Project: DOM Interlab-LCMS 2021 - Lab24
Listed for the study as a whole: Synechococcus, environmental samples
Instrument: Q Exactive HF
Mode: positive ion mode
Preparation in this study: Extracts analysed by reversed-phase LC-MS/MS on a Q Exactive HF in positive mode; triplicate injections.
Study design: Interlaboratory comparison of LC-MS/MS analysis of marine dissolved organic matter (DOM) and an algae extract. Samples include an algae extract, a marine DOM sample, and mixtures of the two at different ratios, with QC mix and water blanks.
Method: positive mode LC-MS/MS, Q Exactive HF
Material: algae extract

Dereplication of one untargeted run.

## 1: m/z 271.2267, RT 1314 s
57.0701:13[C4H9+] 67.0544:18[C5H7+] 69.0700:28[C5H9+] 81.0699:54[C6H9+ loss of C10H22O3] 83.0854:25[C6H11+ loss of C10H20O3] 95.0855:100[C7H11+ loss of C9H20O3] 97.1012:29[C7H13+ loss of C9H18O3] 109.1012:68[C8H13+ loss of C8H18O3] 111.1167:28[C8H15+ loss of C8H16O3] 121.1011:16 123.1168:43[C9H15+ loss of C7H16O3] 125.1325:15 135.1170:17[C10H15+ loss of C6H16O3] 137.1325:36[C10H17+ loss of C6H14O3] 151.1482:18[C11H19+ loss of C5H12O3] 193.1954:19 207.2108:52[C15H27+ loss of CH2O2 + H2O] 211.2056:24 217.1551:19 217.1950:74[C16H25+ loss of 3 H2O] 235.2057:51[C16H27O+ loss of 2 H2O] 253.2169:14[C16H29O2+ loss of H2O]
Assignment: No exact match. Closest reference: Neodihydroprotolichesterinic acid, CC1C(=O)OC(CCCCCCCCCC(C)(C)C)C1C(=O)O ([M+H]+ 327.2530), shifted by -56.0262 (-C3H4O). 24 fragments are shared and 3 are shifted. So [M+H]+ of C16H30O3. The scaffold is a hypothesis.

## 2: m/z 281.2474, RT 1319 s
55.0546:31 69.0700:79[C5H9+] 81.0699:56[C6H9+] 83.0856:98[C6H11+ loss of C12H22O2] 93.0700:32[C7H9+ loss of C11H24O2] 95.0856:76[C7H11+ loss of C11H22O2] 97.1013:100[C7H13+ loss of C11H20O2] 109.1013:53[C8H13+ loss of C10H20O2] 111.1168:61[C8H15+ loss of C10H18O2] 119.0859:50[C9H11+ loss of C9H22O2] 121.1014:57 123.1170:32[C9H15+ loss of C9H18O2] 133.1012:57[C10H13+ loss of C8H20O2] 147.1167:58[C11H15+ loss of C7H18O2] 151.1122:49[C10H15O+ loss of C8H18O] 161.1325:34 175.1485:45 189.1644:33 203.1801:30 245.2267:96[C18H29+ loss of 2 H2O] 249.1853:45 263.2376:86[C18H31O+ loss of H2O]
Assignment: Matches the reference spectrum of FA 18:2: C18H32O2, ion [M+H]+. Compound class: fatty acid.

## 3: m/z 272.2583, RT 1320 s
57.0702:14[C4H9+] 69.0699:27[C5H9+] 71.0856:14[C5H11+] 83.0855:37[C6H11+ loss of C10H23NO2] 93.0698:12[C7H9+ loss of C9H25NO2] 95.0856:29[C7H11+ loss of C9H23NO2] 97.1012:39[C7H13+ loss of C9H21NO2] 100.0757:14 109.1007:18[C8H13+ loss of C8H21NO2] 111.0801:14[C7H11O+ loss of C9H23NO] 111.1169:15[C8H15+ loss of C8H19NO2] 121.1015:24 135.1167:19[C10H15+ loss of C6H19NO2] 149.1323:22[C11H17+ loss of C5H17NO2] 163.1484:25 177.1641:41[C13H21+ loss of C3H13NO2] 218.1981:21 219.2106:40[C16H27+ loss of 2 H2O + NH3] 236.2090:13 237.2217:39[C16H29O+ loss of H2O + NH3] 254.2479:100[C16H32NO+ loss of H2O]
Assignment: Composition C16H34NO2+; not identified further. Class: Fatty Acyls.

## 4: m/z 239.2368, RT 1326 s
54.9987:5 55.0545:9[C4H7+ loss of C12H24O] 57.0702:100[C4H9+ loss of C12H22O] 67.0544:28[C5H7+ loss of C11H24O] 69.0700:22[C5H9+ loss of C11H22O] 71.0856:98[C5H11+ loss of C11H20O] 79.0541:6[C6H7+ loss of C10H24O] 81.0699:55[C6H9+ loss of C10H22O] 83.0855:39[C6H11+ loss of C10H20O] 85.1011:62[C6H13+ loss of C10H18O] 91.0542:18 95.0856:100[C7H11+ loss of C9H20O] 97.1012:22[C7H13+ loss of C9H18O] 109.1012:53[C8H13+ loss of C8H18O] 119.0854:7 123.1169:20[C9H15+ loss of C7H16O] 144.9833:5 155.0442:6 188.8779:5 201.0314:7 214.0951:6 239.2377:8[C16H31O+ (precursor)]
Assignment: Composition C16H31O+; not identified further. Class: Fatty Acyls.

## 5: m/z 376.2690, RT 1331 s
55.0546:2 83.0854:2 97.1012:12[C7H13+] 107.0856:7[C8H11+] 125.0961:40[C8H13O+] 135.0804:8[C9H11O+] 153.0911:9[C9H13O2+] 157.1223:9[C9H17O2+] 171.1018:3 185.1175:3 203.1278:100[C10H19O4+ loss of C9H19NO2] 345.2271:12[C18H33O6+ loss of CH5N] 359.2424:3
Assignment: Composition C19H38NO6+; not identified further. Class: Fatty Acyls.

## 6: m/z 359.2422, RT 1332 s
55.0545:4 67.0544:2 81.0698:3 83.0855:6[C6H11+] 93.0697:4[C7H9+] 97.1012:29[C7H13+] 107.0857:12[C8H11+] 125.0961:62[C8H13O+] 135.0805:12[C9H11O+] 153.0911:15[C9H13O2+] 157.1222:11[C9H17O2+] 171.1018:4 185.1173:2 189.1119:4 203.1277:100[C10H19O4+ loss of C9H16O2] 218.7720:2 218.7827:5 313.1978:2
Assignment: Likely formula C19H34O6 ([M+H]+, ion C19H35O6+). Class: Fatty Acyls.

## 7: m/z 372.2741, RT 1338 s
81.0701:14[C6H9+] 95.0856:12[C7H11+] 121.1012:17 135.1171:17[C10H15+] 147.1170:12[C11H15+] 149.0966:12[C10H13O+] 159.1171:11[C12H15+] 163.1120:13[C11H15O+] 175.1117:13[C12H15O+ loss of C8H23NO4] 193.1224:13[C12H17O2+ loss of C8H21NO3] 207.1384:12 227.1797:14[C17H23+ loss of C3H15NO5] 237.1641:14 255.1740:38[C18H23O+ loss of C2H15NO4] 273.1848:85[C18H25O2+ loss of C2H13NO3] 277.2167:38[C18H29O2+ loss of C2H9NO3] 287.2003:40[C19H27O2+ loss of CH11NO3] 291.1951:36[C18H27O3+ loss of C2H11NO2] 305.2112:73[C19H29O3+ loss of CH9NO2] 323.2214:100[C19H31O4+ loss of CH7NO] 356.0706:16 372.2793:12
Assignment: Likely formula C20H34O5 ([M+NH4]+, ion C20H38NO5+).

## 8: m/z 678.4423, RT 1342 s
67.0543:2 69.0700:2 81.0698:4[C6H9+] 83.0855:8[C6H11+] 93.0700:2 95.0856:4 97.1012:13[C7H13+] 107.0857:3 109.1012:2 111.1166:3 121.1011:3 125.0961:23[C8H13O+] 135.1167:4 149.1327:2 153.0911:2 189.1122:35[C9H17O4+] 227.1278:78[C12H19O4+] 237.2216:5[C16H29O+] 245.1384:79[C12H21O5+] 311.2580:100[C19H35O3+] 313.2725:2 481.3522:78[C28H49O6+ loss of C6H15NO6]
Assignment: Likely formula C34H60O12 ([M+NH4]+, ion C34H64NO12+).

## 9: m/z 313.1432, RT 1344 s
50.9971:2 53.9732:2 57.0702:4 69.0703:3 71.0855:5[C5H11+] 80.0419:2 81.0698:4 83.0855:4 85.1013:4[C6H13+] 89.0427:2 91.0543:100[C7H7+] 95.0857:9[C7H11+] 109.1012:4[C8H13+] 111.1171:3 120.0751:3 149.0234:56[C8H5O3+ loss of C11H16O] 158.1931:4 217.1948:3 242.1435:3 295.2287:3 304.1684:6
Assignment: Benzyl butyl phthalate, CCCCOC(=O)c1ccccc1C(=O)OCc1ccccc1 or a close isomer (C19H20O4, [M+H]+).
Chance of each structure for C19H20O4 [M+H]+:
- Benzyl butyl phthalate, CCCCOC(=O)c1ccccc1C(=O)OCc1ccccc1, p=0.91
- not listed, p=0.09

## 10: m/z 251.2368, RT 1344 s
57.0338:6[C3H5O+ loss of C14H26] 57.0702:7[C4H9+ loss of C13H22O] 59.0494:7[C3H7O+ loss of C14H24] 67.0544:8[C5H7+ loss of C12H24O] 69.0700:7[C5H9+ loss of C12H22O] 71.0857:9[C5H11+ loss of C12H20O] 79.0543:3 81.0699:17[C6H9+ loss of C11H22O] 83.0855:4[C6H11+ loss of C11H20O] 93.0698:4[C7H9+ loss of C10H22O] 95.0856:34[C7H11+ loss of C10H20O] 97.1012:4[C7H13+ loss of C10H18O] 107.0855:3[C8H11+ loss of C9H20O] 109.1012:18[C8H13+ loss of C9H18O] 121.1014:9 123.1169:4[C9H15+ loss of C8H16O] 135.1169:7[C10H15+ loss of C7H16O] 141.1274:11[C9H17O+ loss of C8H14] 151.1481:6[C11H19+ loss of C6H12O] 169.1587:85[C11H21O+ loss of C6H10] 233.2265:5[C17H29+ loss of H2O] 251.2370:100[C17H31O+ (precursor)]
Assignment: Composition C17H31O+; not identified further. Class: Organooxygen compounds.

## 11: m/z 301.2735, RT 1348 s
57.0702:55[C4H9+] 69.0700:49[C5H9+] 71.0856:61[C5H11+] 85.1011:40[C6H13+] 95.0856:48[C7H11+] 97.1012:47[C7H13+] 107.0856:44[C8H11+ loss of C10H26O3] 109.1013:47[C8H13+ loss of C10H24O3] 121.1012:61 123.1171:37[C9H15+ loss of C9H22O3] 125.0962:41[C8H13O+ loss of C10H24O2] 135.1168:71[C10H15+ loss of C8H22O3] 139.1120:62[C9H15O+ loss of C9H22O2] 149.1325:75[C11H17+ loss of C7H20O3] 153.1274:47[C10H17O+ loss of C8H20O2] 163.1482:54[C12H19+ loss of C6H18O3] 167.1431:36 177.1635:45 205.1956:49[C15H25+ loss of C3H12O3] 218.0739:63 247.2421:100[C18H31+ loss of 3 H2O] 265.2525:99[C18H33O+ loss of 2 H2O]
Assignment: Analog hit: 16-hydroxypalmitic acid | O=C(O)CCCCCCCCCCCCCCCO | [M+H]+ | delta +28.0313 | +C2H4. (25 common, 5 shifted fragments) Formula C18H36O3, [M+H]+. Probably C2H4 more (chain two carbons longer, or two methyls); the site is not known. The formula is firmer than the structure.

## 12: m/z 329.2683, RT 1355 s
57.0702:32[C4H9+] 71.0856:49[C5H11+] 81.0700:24[C6H9+] 95.0856:30[C7H11+] 98.9841:22 99.0804:15[C6H11O+] 109.1012:21[C8H13+] 121.1013:29 139.1117:15[C9H15O+ loss of C10H22O3] 141.1275:100[C9H17O+ loss of C10H20O3] 147.1168:16[C11H15+ loss of C8H22O4] 151.1119:18[C10H15O+ loss of C9H22O3] 159.1018:43[C8H15O3+ loss of C11H22O] 173.1172:39[C9H17O3+ loss of C10H20O] 183.1384:23[C11H19O2+ loss of C8H18O2] 189.1120:15[C9H17O4+ loss of C10H20] 216.9829:16 261.2213:16[C18H29O+ loss of CH8O3] 275.2006:40 279.2320:78[C18H31O2+ loss of CH6O2] 311.1771:16 311.2578:19[C19H35O3+ loss of H2O]
Assignment: Likely formula C19H36O4 ([M+H]+, ion C19H37O4+).

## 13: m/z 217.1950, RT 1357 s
81.0699:5[C6H9+ loss of C10H16] 91.0543:4[C7H7+ loss of C9H18] 93.0700:4[C7H9+ loss of C9H16] 95.0856:6[C7H11+ loss of C9H14] 97.1014:4[C7H13+ loss of C9H12] 105.0699:5[C8H9+ loss of C8H16] 107.0857:4[C8H11+ loss of C8H14] 109.1014:4[C8H13+ loss of C8H12] 111.0442:4 111.1168:6[C8H15+ loss of C8H10] 119.0856:11[C9H11+ loss of C7H14] 121.1012:9 125.0962:6 133.1013:17[C10H13+ loss of C6H12] 135.1169:9[C10H15+ loss of C6H10] 147.1169:14[C11H15+ loss of C5H10] 155.0701:7 161.1325:16[C12H17+ loss of C4H8] 173.0811:9 175.1484:7[C13H19+ loss of C3H6] 203.1277:5 217.1952:100[C16H25+ (precursor)]
Assignment: Composition C16H25+; not identified further.

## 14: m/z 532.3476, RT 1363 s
63.0657:4 77.0545:5 81.0699:11[C6H9+] 95.0857:14[C7H11+] 109.1013:9[C8H13+] 135.1167:6[C10H15+] 159.0652:100[C7H11O4+] 221.0736:8 279.2321:15[C18H31O2+] 336.3679:6 395.2791:53[C23H39O5+ loss of C4H11NO4] 486.5548:5
Assignment: Likely formula C27H46O9 ([M+NH4]+, ion C27H50NO9+).

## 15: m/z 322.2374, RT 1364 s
71.0855:15[C5H11+] 79.0538:6[C6H7+] 97.1011:11[C7H13+] 99.0803:20[C6H11O+] 107.0853:5[C8H11+] 125.0961:22[C8H13O+ loss of C11H19NO2] 135.0803:8[C9H11O+ loss of C10H21NO2] 164.1069:25[C10H14NO+ loss of C9H18O2] 192.1382:86[C12H18NO+ loss of C7H14O2] 203.1276:21 224.1644:11[C13H22NO2+ loss of C6H10O] 262.2166:9[C17H28NO+ loss of C2H4O2] 264.0350:6 290.2111:62[C18H28NO2+ loss of CH4O] 297.0064:6 304.1756:7 322.2374:100[C19H32NO3+ (precursor)]
Assignment: Likely formula C19H31NO3 ([M+H]+, ion C19H32NO3+). Class: Organooxygen compounds.

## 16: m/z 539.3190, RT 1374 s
75.0092:4 92.9389:5 97.0279:4[C5H5O2+] 97.9568:4 120.9569:5 188.9353:5 242.8305:6 249.8871:5 253.0698:5 304.1687:7 321.2404:7[C18H34NaO3+] 331.9034:6 419.2762:18[C23H40NaO5+ loss of C4H8O4] 479.2981:37[C25H44NaO7+ loss of C2H4O2] 539.3189:100[C27H48NaO9+ (precursor)]
Assignment: Likely formula C27H48O9 ([M+Na]+, ion C27H48NaO9+).

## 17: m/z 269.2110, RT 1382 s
71.0855:34[C5H11+ loss of C11H18O3] 75.0061:13 81.0700:30[C6H9+ loss of C10H20O3] 83.0855:14[C6H11+ loss of C10H18O3] 95.0855:51[C7H11+ loss of C9H18O3] 97.1013:16[C7H13+ loss of C9H16O3] 99.0805:38[C6H11O+ loss of C10H18O2] 107.0856:16[C8H11+ loss of C8H18O3] 109.1010:32[C8H13+ loss of C8H16O3] 125.1106:13 135.1170:30[C10H15+ loss of C6H14O3] 141.0911:98[C8H13O2+ loss of C8H16O] 213.1274:14 233.1901:32[C16H25O+ loss of 2 H2O] 251.2009:100[C16H27O2+ loss of H2O] 269.2087:55[C16H29O3+ (precursor)]
Assignment: Composition C16H29O3+; not identified further.

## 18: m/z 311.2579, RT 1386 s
69.0700:7[C5H9+] 71.0857:10[C5H11+] 81.0700:15[C6H9+] 83.0856:9[C6H11+] 93.0700:6[C7H9+] 95.0856:12[C7H11+] 97.1013:9[C7H13+] 107.0857:7[C8H11+] 109.1014:10[C8H13+] 111.1170:5[C8H15+] 113.9324:6 119.0858:5[C9H11+ loss of C10H24O3] 121.1013:10 123.1168:7[C9H15+ loss of C10H20O3] 135.1170:11[C10H15+ loss of C9H20O3] 218.0384:11 243.2104:6[C18H27+ loss of CH8O3] 261.2222:6[C18H29O+ loss of CH6O2] 261.8623:5 279.2325:19[C18H31O2+ loss of CH4O] 304.1729:10 311.2566:100[C19H35O3+ (precursor)]
Assignment: Composition C19H35O3+; not identified further.

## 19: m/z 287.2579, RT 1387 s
57.0702:22[C4H9+] 69.0700:37[C5H9+] 81.0700:24[C6H9+] 83.0855:25[C6H11+] 93.0698:15[C7H9+ loss of C10H26O3] 95.0855:24[C7H11+ loss of C10H24O3] 97.1014:43[C7H13+ loss of C10H22O3] 107.0854:14[C8H11+ loss of C9H24O3] 109.1013:25[C8H13+ loss of C9H22O3] 111.1166:40[C8H15+ loss of C9H20O3] 121.1011:35 123.1168:15[C9H15+ loss of C8H20O3] 135.1172:55[C10H15+ loss of C7H20O3] 137.1324:20[C10H17+ loss of C7H18O3] 139.1116:19[C9H15O+ loss of C8H20O2] 149.1324:25[C11H17+ loss of C6H18O3] 163.1481:30 217.9877:16 218.0000:18 219.2110:100[C16H27+ loss of CH8O3] 237.2217:94[C16H29O+ loss of CH6O2] 269.2485:44[C17H33O2+ loss of H2O]
Assignment: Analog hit: Methyl 12-hydroxyoctadecanoate | CCCCCCC(O)CCCCCCCCCCC(=O)OC | [M+H]+ | delta -28.0313 | -C2H4. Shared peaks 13, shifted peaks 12. Likely C17H34O3, observed as [M+H]+. Likely change: C2H4 fewer (chain two carbons shorter). Treat the relationship as a lead only.

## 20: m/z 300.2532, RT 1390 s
67.0544:4 81.0700:5[C6H9+] 93.0698:4[C7H9+] 95.0856:11[C7H11+] 97.1014:5[C7H13+] 107.0856:5[C8H11+ loss of C9H23NO3] 109.1013:10[C8H13+ loss of C9H21NO3] 113.0963:7[C7H13O+ loss of C10H21NO2] 121.1014:7 123.1169:7[C9H15+ loss of C8H19NO3] 125.0962:35[C8H13O+ loss of C9H21NO2] 135.1169:7[C10H15+ loss of C7H19NO3] 149.1327:3 153.1277:3 155.1069:6[C9H15O2+ loss of C8H19NO] 203.1278:3 205.1953:11[C15H25+ loss of C2H9NO3] 215.1797:8[C16H23+ loss of CH11NO3] 223.2064:8[C15H27O+ loss of C2H7NO2] 233.1904:16[C16H25O+ loss of CH9NO2] 251.2007:100[C16H27O2+ loss of CH7NO] 283.2270:21[C17H31O3+ loss of NH3]
Assignment: Composition C17H34NO3+; not identified further.

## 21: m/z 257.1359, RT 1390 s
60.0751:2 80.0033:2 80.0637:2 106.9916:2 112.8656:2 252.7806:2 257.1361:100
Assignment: No annotation.

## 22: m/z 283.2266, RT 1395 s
67.0544:11 69.0700:20 81.0700:22[C6H9+] 93.0700:19[C7H9+ loss of C10H22O3] 95.0856:24[C7H11+ loss of C10H20O3] 97.1012:8[C7H13+ loss of C10H18O3] 107.0856:27[C8H11+ loss of C9H20O3] 109.1013:31[C8H13+ loss of C9H18O3] 113.0961:12[C7H13O+ loss of C10H18O2] 121.1012:59 123.1168:24[C9H15+ loss of C8H16O3] 125.0962:23[C8H13O+ loss of C9H18O2] 135.1169:47[C10H15+ loss of C7H16O3] 139.1118:33[C9H15O+ loss of C8H16O2] 149.1326:19[C11H17+ loss of C6H14O3] 155.1066:20[C9H15O2+ loss of C8H16O] 205.1953:100[C15H25+ loss of C2H6O3] 215.1797:23 223.2061:8[C15H27O+ loss of C2H4O2] 233.1902:37[C16H25O+ loss of CH6O2] 251.2008:64[C16H27O2+ loss of CH4O] 283.2266:12[C17H31O3+ (precursor)]
Assignment: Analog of FA 15:1 methyl ester; mass difference +27.9949, +CO. (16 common, 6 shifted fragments) That gives C17H30O3 ([M+H]+). The link is tentative.

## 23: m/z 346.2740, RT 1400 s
50.0123:2 55.0339:2 62.0778:2 69.0700:3[C5H9+] 79.0254:2 95.0856:3[C7H11+] 118.9180:2 121.1013:9 123.1169:4[C9H15+] 149.1328:3[C11H17+ loss of C11H19NO2] 150.9362:3 219.2108:6[C16H27+ loss of C6H9NO2] 237.2215:18[C16H29O+ loss of C6H7NO] 300.2687:42[C21H34N+ loss of CH2O2] 304.1613:3 310.2531:6[C22H32N+ loss of 2 H2O] 311.2577:14 328.2636:61[C22H34NO+ loss of H2O] 346.2742:100[C22H36NO2+ (precursor)]
Assignment: Composition C22H36NO2+; not identified further.

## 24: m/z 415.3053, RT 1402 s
69.0699:10[C5H9+] 81.0700:10[C6H9+] 83.0856:10[C6H11+] 85.1012:9[C6H13+] 95.0855:20[C7H11+] 97.1014:16[C7H13+] 109.1012:16[C8H13+] 113.0960:22[C7H13O+] 117.0548:54[C5H9O3+] 129.0522:10 163.1484:7[C12H19+] 185.1148:13 216.8257:29 216.8372:11 269.8909:8 299.2577:23[C18H35O3+ loss of C5H8O3] 304.1704:13 355.2846:34[C21H39O4+ loss of C2H4O2] 379.2454:8 381.7265:9 397.2954:100[C23H41O5+ loss of H2O] 415.3055:13[C23H43O6+ (precursor)]
Assignment: Likely formula C23H42O6 ([M+H]+, ion C23H43O6+).

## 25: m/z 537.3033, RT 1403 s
138.1048:3 181.0943:3 222.2381:2 255.8077:3 269.0783:3 277.7007:3 287.2922:3 319.2240:12[C18H32NaO3+] 344.4257:3 379.2454:18[C20H36NaO5+ loss of C7H10O4] 417.2620:17[C23H38NaO5+ loss of C4H8O4] 477.2822:42[C25H42NaO7+ loss of C2H4O2] 537.3036:100[C27H46NaO9+ (precursor)]
Assignment: Likely formula C27H46O9 ([M+Na]+, ion C27H46NaO9+).
